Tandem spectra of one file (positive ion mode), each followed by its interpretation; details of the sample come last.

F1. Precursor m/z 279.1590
149.023;999 C8H5O3+,
118.151;58,
164.058;57,
205.856;49,
254.082;49,
219.058;48,
102.047;42
C16H23O4+; most likely C16H22O4 as [M+H]+. No structure assigned. Estimated probability 0.95. Elutes at 22 s.
Possible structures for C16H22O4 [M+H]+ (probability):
Diisobutyl phthalate, CC(C)COC(=O)c1ccccc1C(=O)OCC(C)C: 0.30
Dibutyl phthalate, CCCCOC(=O)c1ccccc1C(=O)OCCCC: 0.07
Octyl hydrogen phthalate, CCCCCCCCOC(=O)c1ccccc1C(=O)O: 0.06
other: 0.57

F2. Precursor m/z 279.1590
149.024;999 C8H5O3+,
219.057;53,
65.972;38,
160.977;37,
60.953;36,
76.986;34
C16H23O4+; most likely C16H22O4 as [M+H]+. No structure assigned. Estimated probability 0.95. Elutes at 162 s.
Possible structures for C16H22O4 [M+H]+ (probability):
Diisobutyl phthalate, CC(C)COC(=O)c1ccccc1C(=O)OCC(C)C: 0.30
Dibutyl phthalate, CCCCOC(=O)c1ccccc1C(=O)OCCCC: 0.07
Octyl hydrogen phthalate, CCCCCCCCOC(=O)c1ccccc1C(=O)O: 0.06
other: 0.57

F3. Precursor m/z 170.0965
93.058;999 C6H7N+•,
92.050;492 C6H6N+,
170.098;364 precursor,
76.978;78,
118.963;75,
51.036;73,
105.080;70,
140.101;70
Composition C12H12N+; not identified further. Estimated probability 1.00. Elutes at 233 s.

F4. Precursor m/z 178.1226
119.050;999 C8H7O+,
91.055;982 C7H7+,
119.976;710,
132.082;700 C9H10N+,
118.968;641,
85.919;566,
168.842;540,
53.026;525,
69.892;524
C11H16NO+; most likely C11H15NO as [M+H]+. No structure assigned. Estimated probability 0.95. Elutes at 238 s.
Possible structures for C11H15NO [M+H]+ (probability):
3-methyl-N-propylbenzamide, CCCNC(=O)c1cccc(C)c1: 0.11
other: 0.89

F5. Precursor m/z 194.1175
135.044;999 C8H7O2+,
107.050;176 C7H7O+,
89.029;43,
188.832;43,
61.079;42,
181.871;41,
54.910;40,
123.931;40,
160.998;38,
66.082;38,
54.080;36
Composition C11H16NO2+; not identified further. Estimated probability 0.98. Elutes at 250 s.

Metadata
Acquired on: Thermo Fusion
Sample metadata: material: metabolite standards; run type: standard
Study: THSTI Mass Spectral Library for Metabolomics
